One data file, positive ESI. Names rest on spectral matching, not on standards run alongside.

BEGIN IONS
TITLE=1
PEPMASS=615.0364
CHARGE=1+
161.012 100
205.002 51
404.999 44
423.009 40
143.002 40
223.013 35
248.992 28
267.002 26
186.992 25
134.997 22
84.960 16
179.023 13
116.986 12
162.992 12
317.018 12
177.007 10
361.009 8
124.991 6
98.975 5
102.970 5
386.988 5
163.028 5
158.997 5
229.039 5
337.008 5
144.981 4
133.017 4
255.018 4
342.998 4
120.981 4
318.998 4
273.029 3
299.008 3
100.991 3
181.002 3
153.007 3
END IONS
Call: No confident match or formula. Eluted at 5.0 min.

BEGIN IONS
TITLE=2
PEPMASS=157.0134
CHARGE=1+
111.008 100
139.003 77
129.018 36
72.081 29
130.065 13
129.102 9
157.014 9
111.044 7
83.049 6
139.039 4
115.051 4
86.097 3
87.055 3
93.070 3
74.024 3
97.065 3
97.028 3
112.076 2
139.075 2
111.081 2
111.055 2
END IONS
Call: Ion formula C6H5O5+; adduct and structure open. This ion alone may not settle the call. (p = 0.96). Eluted at 5.0 min.
Fragment ions: 111.008: C5H3O3+; 129.018: C5H5O4+; 157.014: C6H5O5+ (precursor)

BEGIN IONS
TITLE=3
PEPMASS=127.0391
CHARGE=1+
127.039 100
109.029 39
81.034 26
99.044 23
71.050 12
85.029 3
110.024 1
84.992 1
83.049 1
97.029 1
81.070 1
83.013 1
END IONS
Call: Ion formula C6H7O3+; adduct and structure open. (p = 1.00). Eluted at 5.0 min.
Fragment ions: 71.050: C4H7O+; 81.034: C5H5O+; 85.029: C4H5O2+; 99.044: C5H7O2+; 109.029: C6H5O2+; 127.039: C6H7O3+ (precursor)

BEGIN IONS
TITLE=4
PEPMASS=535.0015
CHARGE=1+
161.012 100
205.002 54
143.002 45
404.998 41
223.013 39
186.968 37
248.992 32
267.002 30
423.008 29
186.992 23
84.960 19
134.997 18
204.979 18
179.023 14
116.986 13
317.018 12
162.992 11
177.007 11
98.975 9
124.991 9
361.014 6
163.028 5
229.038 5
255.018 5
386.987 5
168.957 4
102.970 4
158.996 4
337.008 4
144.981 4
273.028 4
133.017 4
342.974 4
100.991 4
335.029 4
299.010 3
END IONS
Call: Not annotated. Eluted at 5.0 min.

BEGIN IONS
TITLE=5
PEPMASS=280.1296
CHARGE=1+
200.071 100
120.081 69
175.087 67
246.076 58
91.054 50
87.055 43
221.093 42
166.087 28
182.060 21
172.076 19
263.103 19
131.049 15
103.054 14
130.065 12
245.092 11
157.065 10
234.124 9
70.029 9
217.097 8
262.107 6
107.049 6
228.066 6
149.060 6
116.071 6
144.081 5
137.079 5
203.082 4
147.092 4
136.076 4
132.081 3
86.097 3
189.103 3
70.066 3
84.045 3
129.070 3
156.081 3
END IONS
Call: [M+H]+ of asparaginyl-phenylalanine (C13H17N3O4); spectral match. C(C(N)=O)C(N)C(=O)NC(Cc1ccccc1)C(=O)O. Class: Organic acids and derivatives > Carboxylic acids and derivatives. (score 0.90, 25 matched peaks). Eluted at 5.0 min.
Fragment ions: 86.097: C5H12N+; 87.055: C3H7N2O+; 91.054: C7H7+ benzyl/tropylium; 103.054: C8H7+; 107.049: C7H7O+; 120.081: C8H10N+ phenylalanine immonium; 130.065: C9H8N+; 131.049: C9H7O+; 149.060: C9H9O2+; 156.081: C11H10N+; 157.065: C11H9O+; 166.087: C9H12NO2+; 172.076: C11H10NO+; 175.087: C10H11N2O+; 182.060: C12H8NO+; 189.103: C11H13N2O+; 200.071: C12H10NO2+; 203.082: C11H11N2O2+; 217.097: C12H13N2O2+; 221.093: C11H13N2O3+; 234.124: C12H16N3O2+; 245.092: C13H13N2O3+; 263.103: C13H15N2O4+

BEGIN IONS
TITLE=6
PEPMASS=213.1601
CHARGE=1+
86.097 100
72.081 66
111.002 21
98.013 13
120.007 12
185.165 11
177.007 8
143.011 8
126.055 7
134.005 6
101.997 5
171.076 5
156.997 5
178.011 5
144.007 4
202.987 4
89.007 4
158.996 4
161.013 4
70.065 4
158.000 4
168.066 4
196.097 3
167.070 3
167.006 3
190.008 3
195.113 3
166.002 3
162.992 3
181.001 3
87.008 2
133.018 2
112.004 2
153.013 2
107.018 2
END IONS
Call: Ion formula C11H21N2O2+; adduct and structure open. Class: Carboxylic acids and derivatives. (p = 0.99). Eluted at 5.1 min.
Fragment ions: 70.065: C4H8N+; 72.081: C4H10N+; 86.097: C5H12N+; 126.055: C6H8NO2+; 185.165: C10H21N2O+

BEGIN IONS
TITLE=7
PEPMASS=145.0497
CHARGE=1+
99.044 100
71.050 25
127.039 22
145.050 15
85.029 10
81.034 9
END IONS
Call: Ion formula C6H9O4+; adduct and structure open. (p = 1.00). Eluted at 5.1 min.
Fragment ions: 71.050: C4H7O+; 81.034: C5H5O+; 85.029: C4H5O2+; 99.044: C5H7O2+; 127.039: C6H7O3+; 145.050: C6H9O4+ (precursor)

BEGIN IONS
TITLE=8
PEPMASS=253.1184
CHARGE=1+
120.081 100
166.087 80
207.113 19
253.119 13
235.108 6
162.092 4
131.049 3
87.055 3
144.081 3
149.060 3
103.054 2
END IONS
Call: Level 3: C12H16N2O4 | [M+H]+ | Ser-phe or isomer | NC(CO)C(=O)NC(Cc1ccccc1)C(=O)O. Belongs to Organic acids and derivatives > Carboxylic acids and derivatives. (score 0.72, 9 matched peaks). Eluted at 5.1 min.
Fragment ions: 87.055: C3H7N2O+; 120.081: C8H10N+; 131.049: C9H7O+; 144.081: C10H10N+; 149.060: C9H9O2+; 162.092: C10H12NO+; 166.087: C9H12NO2+; 207.113: C11H15N2O2+; 235.108: C12H15N2O3+; 253.119: C12H17N2O4+ (precursor)

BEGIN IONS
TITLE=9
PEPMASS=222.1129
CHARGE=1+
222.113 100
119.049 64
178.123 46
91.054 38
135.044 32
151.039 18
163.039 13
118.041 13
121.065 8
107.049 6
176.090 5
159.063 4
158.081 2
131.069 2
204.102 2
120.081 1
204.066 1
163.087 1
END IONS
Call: Ion formula C12H16NO3+; adduct and structure open. (p = 1.00). Eluted at 5.1 min.
Fragment ions: 91.054: C7H7+; 107.049: C7H7O+; 118.041: C8H6O+•; 119.049: C8H7O+; 121.065: C8H9O+; 135.044: C8H7O2+; 151.039: C8H7O3+; 163.039: C9H7O3+; 178.123: C11H16NO+; 222.113: C12H16NO3+ (precursor)

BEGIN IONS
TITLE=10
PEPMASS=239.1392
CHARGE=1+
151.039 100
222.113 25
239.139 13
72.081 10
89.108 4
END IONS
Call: C12H19N2O3+; most likely C12H18N2O3 as [M+H]+. No structure assigned. (p = 1.00). Eluted at 5.1 min.
Ranked candidates for C12H18N2O3 [M+H]+: 0.21 COc1cc(C(=O)NCCCCN)ccc1O (in silico); 0.79 other
Fragment ions: 72.081: C4H10N+; 151.039: C8H7O3+; 222.113: C12H16NO3+; 239.139: C12H19N2O3+ (precursor)

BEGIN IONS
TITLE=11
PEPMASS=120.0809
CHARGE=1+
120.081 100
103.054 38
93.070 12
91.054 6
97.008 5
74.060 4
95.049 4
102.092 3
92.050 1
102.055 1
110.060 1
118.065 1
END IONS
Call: Ion formula C8H10N+; adduct and structure open. (p = 1.00) May be an in-source fragment of scan 8. Eluted at 5.1 min.
Fragment ions: 91.054: C7H7+; 93.070: C7H9+; 103.054: C8H7+; 120.081: C8H10N+ (precursor)

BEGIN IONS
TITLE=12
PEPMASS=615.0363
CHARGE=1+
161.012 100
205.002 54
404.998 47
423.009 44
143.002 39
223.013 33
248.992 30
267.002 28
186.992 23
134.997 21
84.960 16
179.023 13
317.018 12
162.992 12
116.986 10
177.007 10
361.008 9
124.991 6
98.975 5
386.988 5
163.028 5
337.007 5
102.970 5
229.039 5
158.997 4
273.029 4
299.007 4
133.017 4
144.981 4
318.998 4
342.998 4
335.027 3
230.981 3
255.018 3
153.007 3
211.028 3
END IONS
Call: Unassigned. Eluted at 5.2 min.

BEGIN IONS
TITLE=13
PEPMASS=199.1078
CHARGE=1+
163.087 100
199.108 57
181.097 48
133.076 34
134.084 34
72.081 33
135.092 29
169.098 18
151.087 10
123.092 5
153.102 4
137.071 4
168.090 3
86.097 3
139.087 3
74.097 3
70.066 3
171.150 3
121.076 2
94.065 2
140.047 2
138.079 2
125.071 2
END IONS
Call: C9H15N2O3+; most likely C9H14N2O3 as [M+H]+. No structure assigned. Class: Diazines. (p = 0.91). Eluted at 5.2 min.
Ranked candidates for C9H14N2O3 [M+H]+: 0.25 2-Methyl-3-(2',3',4'-trihydroxybutyl)pyrazine, Cc1nccnc1CC(O)C(O)CO; 0.22 4-(6-methylpyrazin-2-yl)butane-1,2,3-triol, Cc1cncc(CC(O)C(O)CO)n1; 0.53 other
Fragment ions: 72.081: C4H10N+; 123.092: C7H11N2+; 133.076: C8H9N2+; 134.084: C8H10N2+•; 135.092: C8H11N2+; 151.087: C8H11N2O+; 153.102: C8H13N2O+; 163.087: C9H11N2O+; 169.098: C8H13N2O2+; 181.097: C9H13N2O2+; 199.108: C9H15N2O3+ (precursor)

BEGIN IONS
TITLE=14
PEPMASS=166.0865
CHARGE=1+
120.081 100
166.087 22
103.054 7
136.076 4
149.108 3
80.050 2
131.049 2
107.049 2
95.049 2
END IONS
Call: [M+H]+ of Phenylalanine (C9H11NO2); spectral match. NC(Cc1ccccc1)C(=O)O. Compound class: Carboxylic acids and derivatives. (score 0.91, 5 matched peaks). Eluted at 5.2 min.
Fragment ions: 103.054: C8H7+; 107.049: C7H7O+; 120.081: C8H10N+; 131.049: C9H7O+; 166.087: C9H12NO2+ (precursor)

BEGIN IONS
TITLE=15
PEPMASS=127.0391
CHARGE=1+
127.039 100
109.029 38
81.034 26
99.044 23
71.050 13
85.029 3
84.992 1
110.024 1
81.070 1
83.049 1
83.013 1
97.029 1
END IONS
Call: Ion formula C6H7O3+; adduct and structure open. (p = 1.00). Eluted at 5.2 min.
Fragment ions: 71.050: C4H7O+; 81.034: C5H5O+; 85.029: C4H5O2+; 99.044: C5H7O2+; 109.029: C6H5O2+; 127.039: C6H7O3+ (precursor)

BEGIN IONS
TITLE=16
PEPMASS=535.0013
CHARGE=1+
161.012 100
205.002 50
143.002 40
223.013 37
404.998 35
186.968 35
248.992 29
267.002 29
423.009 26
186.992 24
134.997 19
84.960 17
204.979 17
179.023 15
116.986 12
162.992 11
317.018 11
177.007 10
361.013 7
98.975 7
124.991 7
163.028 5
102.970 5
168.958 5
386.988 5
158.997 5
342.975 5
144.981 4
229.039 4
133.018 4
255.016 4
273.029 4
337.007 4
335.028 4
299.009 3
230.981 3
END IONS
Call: No confident match or formula. Eluted at 5.2 min.

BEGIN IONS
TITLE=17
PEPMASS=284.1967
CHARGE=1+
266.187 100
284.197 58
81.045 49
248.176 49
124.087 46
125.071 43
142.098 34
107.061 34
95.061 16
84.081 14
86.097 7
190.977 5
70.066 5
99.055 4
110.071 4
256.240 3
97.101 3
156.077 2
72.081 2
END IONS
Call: C14H26N3O3+; most likely C14H25N3O3 as [M+H]+. No structure assigned. (p = 0.99). Eluted at 5.2 min.
Ranked candidates for C14H25N3O3 [M+H]+: 0.07 CCCCCC(O)CC(=O)NC(CO)Cc1cnc[nH]1 (in silico); 0.03 CCC(O)CCCCC(=O)NC(CO)Cc1cnc[nH]1 (in silico); 0.03 O=C(CCCCCCCO)NC(CO)Cc1cnc[nH]1 (in silico); 0.87 other
Fragment ions: 70.066: C4H8N+; 81.045: C4H5N2+; 84.081: C5H10N+; 86.097: C5H12N+; 95.061: C5H7N2+; 107.061: C6H7N2+; 124.087: C6H10N3+; 125.071: C6H9N2O+; 142.098: C6H12N3O+; 248.176: C14H22N3O+; 266.187: C14H24N3O2+; 284.197: C14H26N3O3+ (precursor)

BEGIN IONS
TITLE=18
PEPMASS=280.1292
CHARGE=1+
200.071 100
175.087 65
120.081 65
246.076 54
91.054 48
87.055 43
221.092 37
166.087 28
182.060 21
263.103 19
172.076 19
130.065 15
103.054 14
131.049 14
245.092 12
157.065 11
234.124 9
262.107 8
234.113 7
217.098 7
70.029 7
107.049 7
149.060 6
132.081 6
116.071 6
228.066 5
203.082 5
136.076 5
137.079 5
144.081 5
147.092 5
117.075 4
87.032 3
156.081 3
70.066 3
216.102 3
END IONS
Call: [M+H]+ of asparaginyl-phenylalanine (C13H17N3O4); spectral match. NC(=O)CC(N)C(=O)NC(Cc1ccccc1)C(=O)O. Class: Organic acids and derivatives > Carboxylic acids and derivatives. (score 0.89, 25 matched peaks). Eluted at 5.2 min.
Fragment ions: 87.055: C3H7N2O+; 91.054: C7H7+ benzyl/tropylium; 103.054: C8H7+; 107.049: C7H7O+; 120.081: C8H10N+ phenylalanine immonium; 130.065: C9H8N+; 131.049: C9H7O+; 149.060: C9H9O2+; 156.081: C11H10N+; 157.065: C11H9O+; 166.087: C9H12NO2+; 172.076: C11H10NO+; 175.087: C10H11N2O+; 182.060: C12H8NO+; 200.071: C12H10NO2+; 203.082: C11H11N2O2+; 217.098: C12H13N2O2+; 221.092: C11H13N2O3+; 234.124: C12H16N3O2+; 245.092: C13H13N2O3+; 263.103: C13H15N2O4+

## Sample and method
Sample origin: Solanum lycopersicum
Instrument: Q Exactive
Preparation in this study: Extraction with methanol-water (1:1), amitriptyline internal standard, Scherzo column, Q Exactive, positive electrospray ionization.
Extract: methanol-water (1:1)
Method: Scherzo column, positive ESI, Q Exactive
Material: Endocarp
Study: Tomato Endophyte Positive Mode
